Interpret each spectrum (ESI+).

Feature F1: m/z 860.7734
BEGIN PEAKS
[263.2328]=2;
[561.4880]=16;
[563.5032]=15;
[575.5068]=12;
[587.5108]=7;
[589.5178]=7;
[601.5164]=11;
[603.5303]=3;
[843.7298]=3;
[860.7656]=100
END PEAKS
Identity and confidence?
Composition C54H102NO6+; not identified further. Class: Glycerolipids. Retention 11.7 min.
Annotated peaks: 860.7656: precursor; 601.5164: C39H69O4+; 589.5178: C38H69O4+; 575.5068: C37H67O4+; 563.5032: C36H67O4+; 561.4880: C36H65O4+

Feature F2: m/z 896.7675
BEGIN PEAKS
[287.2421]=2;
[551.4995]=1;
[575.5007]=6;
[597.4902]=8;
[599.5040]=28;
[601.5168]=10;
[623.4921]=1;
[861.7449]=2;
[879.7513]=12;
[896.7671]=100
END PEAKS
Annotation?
Lipid: TG 54:6 (C57H98O6, [M+NH4]+). Retention 11.7 min.
Annotated peaks: 896.7671: precursor; 879.7513: C57H99O6+ (NH3 lost); 601.5168: C39H69O4+; 599.5040: C39H67O4+; 597.4902: C39H65O4+; 575.5007: C37H67O4+

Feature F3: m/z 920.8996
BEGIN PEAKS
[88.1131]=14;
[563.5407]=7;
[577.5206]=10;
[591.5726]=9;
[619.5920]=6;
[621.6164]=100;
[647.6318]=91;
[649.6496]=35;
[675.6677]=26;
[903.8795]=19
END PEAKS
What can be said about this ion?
Composition C59H118NO5+; not identified further. Class: Glycerolipids. Retention 11.7 min.
Annotated peaks: 903.8795: C59H115O5+ (NH3 lost); 675.6677: C45H87O3+; 649.6496: C43H85O3+; 647.6318: C43H83O3+; 621.6164: C41H81O3+; 591.5726: C39H75O3+; 563.5407: C37H71O3+

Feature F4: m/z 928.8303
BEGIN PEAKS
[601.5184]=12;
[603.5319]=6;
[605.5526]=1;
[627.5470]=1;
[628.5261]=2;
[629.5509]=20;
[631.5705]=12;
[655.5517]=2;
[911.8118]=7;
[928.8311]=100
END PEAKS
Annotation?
triacylglycerol; TG 56:4; C59H106O6; [M+NH4]+. Retention 11.7 min.
Annotated peaks: 928.8311: precursor; 911.8118: C59H107O6+ (NH3 lost); 631.5705: C41H75O4+; 629.5509: C41H73O4+; 605.5526: C39H73O4+; 603.5319: C39H71O4+; 601.5184: C39H69O4+

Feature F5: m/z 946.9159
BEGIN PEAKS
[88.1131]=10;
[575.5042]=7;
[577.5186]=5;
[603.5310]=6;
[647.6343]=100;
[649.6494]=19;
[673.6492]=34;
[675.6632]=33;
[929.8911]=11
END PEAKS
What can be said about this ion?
Ion formula probably C61H120NO5+. Retention 11.7 min.
Annotated peaks: 929.8911: C61H117O5+ (NH3 lost); 675.6632: C45H87O3+; 673.6492: C45H85O3+; 649.6494: C43H85O3+; 647.6343: C43H83O3+; 577.5186: C37H69O4+

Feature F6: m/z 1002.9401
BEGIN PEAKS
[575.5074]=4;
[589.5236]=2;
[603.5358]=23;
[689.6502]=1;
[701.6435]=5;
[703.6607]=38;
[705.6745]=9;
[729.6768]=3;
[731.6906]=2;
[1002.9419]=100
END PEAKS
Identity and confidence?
Lipid: TG 61:2 (C64H120O6, [M+NH4]+). Only the total of carbons and double bonds is known. Retention 11.7 min.
Annotated peaks: 1002.9419: precursor; 731.6906: C48H91O4+; 729.6768: C48H89O4+; 705.6745: C46H89O4+; 703.6607: C46H87O4+; 701.6435: C46H85O4+; 603.5358: C39H71O4+; 589.5236: C38H69O4+; 575.5074: C37H67O4+

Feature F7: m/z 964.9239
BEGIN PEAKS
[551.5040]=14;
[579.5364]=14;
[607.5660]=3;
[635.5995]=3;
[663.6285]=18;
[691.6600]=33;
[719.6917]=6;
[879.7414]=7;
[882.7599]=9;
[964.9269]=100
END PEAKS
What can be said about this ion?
[M+NH4]+ of TG 58:0, C61H118O6 (rule-based lipid annotation). Retention 11.8 min.
Annotated peaks: 964.9269: precursor; 719.6917: C47H91O4+; 691.6600: C45H87O4+; 663.6285: C43H83O4+; 635.5995: C41H79O4+; 607.5660: C39H75O4+; 579.5364: C37H71O4+; 551.5040: C35H67O4+

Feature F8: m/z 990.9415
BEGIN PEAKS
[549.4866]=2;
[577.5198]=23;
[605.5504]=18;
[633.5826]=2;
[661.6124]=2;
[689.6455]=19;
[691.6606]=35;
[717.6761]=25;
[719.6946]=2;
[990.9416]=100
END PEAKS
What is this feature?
[M+NH4]+ of TG 60:1, C63H120O6 (rule-based lipid annotation). Retention 11.8 min.
Annotated peaks: 990.9416: precursor; 719.6946: C47H91O4+; 717.6761: C47H89O4+; 691.6606: C45H87O4+; 689.6455: C45H85O4+; 661.6124: C43H81O4+; 633.5826: C41H77O4+; 605.5504: C39H73O4+; 577.5198: C37H69O4+; 549.4866: C35H65O4+

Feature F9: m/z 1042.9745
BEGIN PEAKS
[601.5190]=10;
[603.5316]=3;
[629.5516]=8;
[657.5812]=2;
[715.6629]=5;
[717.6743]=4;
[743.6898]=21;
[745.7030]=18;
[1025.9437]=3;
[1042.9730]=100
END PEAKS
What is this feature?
Ion formula probably C67H128NO6+. Retention 11.8 min.
Annotated peaks: 1042.9730: precursor; 1025.9437: C67H125O6+ (NH3 lost); 745.7030: C49H93O4+; 743.6898: C49H91O4+; 717.6743: C47H89O4+; 715.6629: C47H87O4+; 657.5812: C43H77O4+; 629.5516: C41H73O4+; 603.5316: C39H71O4+; 601.5190: C39H69O4+

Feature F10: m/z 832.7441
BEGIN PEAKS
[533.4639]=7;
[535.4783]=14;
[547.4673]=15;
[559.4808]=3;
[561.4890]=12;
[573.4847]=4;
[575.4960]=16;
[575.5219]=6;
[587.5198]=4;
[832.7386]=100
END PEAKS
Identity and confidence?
Composition C52H98NO6+; not identified further. Retention 11.9 min.
Annotated peaks: 832.7386: precursor; 575.5219: C34H71O6+; 575.4960: C36H65NO4+•; 561.4890: C36H65O4+

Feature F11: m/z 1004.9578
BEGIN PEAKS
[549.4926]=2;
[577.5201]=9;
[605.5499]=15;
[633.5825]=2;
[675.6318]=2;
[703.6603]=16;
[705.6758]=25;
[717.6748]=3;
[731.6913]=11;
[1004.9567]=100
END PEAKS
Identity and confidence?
Level 3: TG 61:1 | C64H122O6 | [M+NH4]+. Retention 12.0 min.
Annotated peaks: 1004.9567: precursor; 731.6913: C48H91O4+; 717.6748: C47H89O4+; 705.6758: C46H89O4+; 703.6603: C46H87O4+; 675.6318: C44H83O4+; 633.5825: C41H77O4+; 605.5499: C39H73O4+; 577.5201: C37H69O4+

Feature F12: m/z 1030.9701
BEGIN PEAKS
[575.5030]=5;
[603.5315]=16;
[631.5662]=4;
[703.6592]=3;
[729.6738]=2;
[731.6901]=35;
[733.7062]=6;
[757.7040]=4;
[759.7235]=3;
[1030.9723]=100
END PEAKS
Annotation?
Ion formula probably C66H128NO6+. Retention 12.0 min.
Annotated peaks: 1030.9723: precursor; 759.7235: C50H95O4+; 757.7040: C50H93O4+; 733.7062: C48H93O4+; 731.6901: C48H91O4+; 729.6738: C48H89O4+; 703.6592: C46H87O4+; 631.5662: C41H75O4+; 603.5315: C39H71O4+; 575.5030: C37H67O4+

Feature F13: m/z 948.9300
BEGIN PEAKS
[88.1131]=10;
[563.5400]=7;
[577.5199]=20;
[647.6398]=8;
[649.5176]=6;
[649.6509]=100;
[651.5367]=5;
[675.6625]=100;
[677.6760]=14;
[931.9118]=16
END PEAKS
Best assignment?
Ion formula probably C61H122NO5+. Retention 12.0 min.
Annotated peaks: 931.9118: C61H119O5+ (NH3 lost); 675.6625: C45H87O3+; 649.6509: C43H85O3+; 647.6398: C43H83O3+; 563.5400: C37H71O3+

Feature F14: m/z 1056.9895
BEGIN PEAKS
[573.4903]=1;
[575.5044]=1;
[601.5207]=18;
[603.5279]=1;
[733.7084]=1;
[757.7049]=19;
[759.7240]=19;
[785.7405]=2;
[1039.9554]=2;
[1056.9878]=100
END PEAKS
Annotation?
Ion formula probably C68H130NO6+. Retention 12.1 min.
Annotated peaks: 1056.9878: precursor; 785.7405: C52H97O4+; 759.7240: C50H95O4+; 757.7049: C50H93O4+; 601.5207: C39H69O4+

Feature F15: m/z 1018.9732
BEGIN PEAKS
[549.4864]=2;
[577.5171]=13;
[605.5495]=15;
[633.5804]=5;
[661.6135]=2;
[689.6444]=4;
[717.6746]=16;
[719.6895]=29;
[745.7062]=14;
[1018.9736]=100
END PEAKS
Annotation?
Level 3: TG 62:1 | C65H124O6 | [M+NH4]+. Retention 12.1 min.
Annotated peaks: 1018.9736: precursor; 745.7062: C49H93O4+; 719.6895: C47H91O4+; 717.6746: C47H89O4+; 689.6444: C45H85O4+; 661.6135: C43H81O4+; 633.5804: C41H77O4+; 605.5495: C39H73O4+; 577.5171: C37H69O4+

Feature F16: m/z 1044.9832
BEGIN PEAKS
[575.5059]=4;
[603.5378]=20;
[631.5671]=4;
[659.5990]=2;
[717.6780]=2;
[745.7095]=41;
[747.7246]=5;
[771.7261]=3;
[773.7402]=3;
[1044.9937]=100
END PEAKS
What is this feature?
Ion formula probably C67H130NO6+. Retention 12.2 min.
Annotated peaks: 1044.9937: precursor; 773.7402: C51H97O4+; 771.7261: C51H95O4+; 747.7246: C49H95O4+; 745.7095: C49H93O4+; 717.6780: C47H89O4+; 659.5990: C43H79O4+; 631.5671: C41H75O4+; 603.5378: C39H71O4+; 575.5059: C37H67O4+

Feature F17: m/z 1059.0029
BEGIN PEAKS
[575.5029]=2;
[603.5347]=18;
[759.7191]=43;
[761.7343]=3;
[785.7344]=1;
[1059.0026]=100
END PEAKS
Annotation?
Ion formula probably C68H132NO6+. Retention 12.4 min.
Annotated peaks: 1059.0026: precursor; 761.7343: C50H97O4+; 759.7191: C50H95O4+; 603.5347: C39H71O4+

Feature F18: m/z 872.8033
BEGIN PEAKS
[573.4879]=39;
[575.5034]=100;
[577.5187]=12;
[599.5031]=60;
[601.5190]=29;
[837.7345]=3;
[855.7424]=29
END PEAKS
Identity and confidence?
Ion C56H106NO5+; neutral C56H102O5, RDBE 6; structure open. Retention 12.5 min.
Annotated peaks: 601.5190: C39H69O4+; 577.5187: C37H69O4+; 575.5034: C37H67O4+; 573.4879: C37H65O4+

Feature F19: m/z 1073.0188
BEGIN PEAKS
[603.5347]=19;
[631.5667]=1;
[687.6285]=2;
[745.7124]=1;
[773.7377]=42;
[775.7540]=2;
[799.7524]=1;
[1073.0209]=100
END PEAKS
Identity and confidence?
Ion formula probably C69H134NO6+. Retention 12.6 min.
Annotated peaks: 1073.0209: precursor; 775.7540: C51H99O4+; 773.7377: C51H97O4+; 687.6285: C45H83O4+; 603.5347: C39H71O4+

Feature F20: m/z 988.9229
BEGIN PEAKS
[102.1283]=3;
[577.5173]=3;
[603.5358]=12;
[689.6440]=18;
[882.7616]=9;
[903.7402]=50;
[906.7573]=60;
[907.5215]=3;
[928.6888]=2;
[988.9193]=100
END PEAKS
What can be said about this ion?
triacylglycerol; TG 60:2; C63H118O6; [M+NH4]+. Retention 12.6 min.
Annotated peaks: 988.9193: precursor; 689.6440: C45H85O4+; 603.5358: C39H71O4+; 577.5173: C37H69O4+; 102.1283: C6H16N+

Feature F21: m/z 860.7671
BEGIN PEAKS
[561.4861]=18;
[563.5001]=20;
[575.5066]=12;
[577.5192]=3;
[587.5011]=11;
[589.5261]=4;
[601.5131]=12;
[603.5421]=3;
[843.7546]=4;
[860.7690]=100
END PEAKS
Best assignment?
triacylglycerol; TG 51:3; C54H98O6; [M+NH4]+. Retention 13.8 min.
Annotated peaks: 860.7690: precursor; 587.5011: C38H67O4+; 577.5192: C37H69O4+; 575.5066: C37H67O4+; 561.4861: C36H65O4+

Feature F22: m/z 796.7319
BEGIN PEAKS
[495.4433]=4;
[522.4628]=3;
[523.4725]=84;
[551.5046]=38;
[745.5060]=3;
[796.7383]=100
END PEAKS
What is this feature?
Likely formula C49H94O6 ([M+NH4]+, ion C49H98NO6+). Retention 13.9 min.
Annotated peaks: 796.7383: precursor; 551.5046: C35H67O4+; 523.4725: C33H63O4+; 495.4433: C31H59O4+

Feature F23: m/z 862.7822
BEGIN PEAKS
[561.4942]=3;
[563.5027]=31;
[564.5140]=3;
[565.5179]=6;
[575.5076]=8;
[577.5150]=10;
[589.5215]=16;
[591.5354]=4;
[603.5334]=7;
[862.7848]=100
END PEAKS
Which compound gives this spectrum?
Lipid: TG 51:2 (C54H100O6, [M+NH4]+). Retention 15.7 min.
Annotated peaks: 862.7848: precursor; 603.5334: C39H71O4+; 591.5354: C38H71O4+; 589.5215: C38H69O4+; 575.5076: C37H67O4+; 565.5179: C36H69O4+; 563.5027: C36H67O4+

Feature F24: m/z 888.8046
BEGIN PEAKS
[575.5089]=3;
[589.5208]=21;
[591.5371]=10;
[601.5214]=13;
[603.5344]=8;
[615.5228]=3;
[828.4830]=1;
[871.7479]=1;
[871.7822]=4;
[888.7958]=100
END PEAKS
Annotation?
[M+NH4]+ of TG 53:3, C56H102O6 (rule-based lipid annotation). Retention 16.4 min.
Annotated peaks: 888.7958: precursor; 871.7822: C56H103O6+ (NH3 lost); 615.5228: C39H69NO4+•; 603.5344: C39H71O4+; 601.5214: C39H69O4+; 591.5371: C38H71O4+; 589.5208: C38H69O4+; 575.5089: C37H67O4+

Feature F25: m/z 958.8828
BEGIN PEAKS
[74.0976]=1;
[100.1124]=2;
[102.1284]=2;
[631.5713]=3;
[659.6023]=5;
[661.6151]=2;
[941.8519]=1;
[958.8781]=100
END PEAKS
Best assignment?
The ion is best explained as C61H116NO6+. Retention 16.6 min.
Annotated peaks: 958.8781: precursor; 941.8519: C61H113O6+ (NH3 lost); 661.6151: C43H81O4+; 659.6023: C43H79O4+; 631.5713: C41H75O4+; 102.1284: C6H16N+; 100.1124: C6H14N+; 74.0976: C4H12N+

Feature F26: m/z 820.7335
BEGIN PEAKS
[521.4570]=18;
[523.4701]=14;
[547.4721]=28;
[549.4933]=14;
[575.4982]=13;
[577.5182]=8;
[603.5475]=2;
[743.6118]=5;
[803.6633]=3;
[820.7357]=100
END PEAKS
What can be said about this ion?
Likely formula C51H94O6 ([M+NH4]+, ion C51H98NO6+). Retention 17.6 min.
Annotated peaks: 820.7357: precursor; 577.5182: C37H69O4+; 547.4721: C35H63O4+; 523.4701: C33H63O4+; 521.4570: C33H61O4+

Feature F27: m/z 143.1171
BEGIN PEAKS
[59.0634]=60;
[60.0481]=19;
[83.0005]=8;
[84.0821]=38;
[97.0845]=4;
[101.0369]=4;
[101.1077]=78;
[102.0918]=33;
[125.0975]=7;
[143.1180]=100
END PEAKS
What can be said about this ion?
Composition C7H15N2O+; not identified further. Retention 18.2 min.
Annotated peaks: 143.1180: precursor; 102.0918: C5H12NO+ (C2H3N lost); 101.1077: C5H13N2+ (C2H2O lost); 84.0821: C5H10N+ (C2H5NO lost)

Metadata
Method: positive ion mode
Run type: pooled QC
Title: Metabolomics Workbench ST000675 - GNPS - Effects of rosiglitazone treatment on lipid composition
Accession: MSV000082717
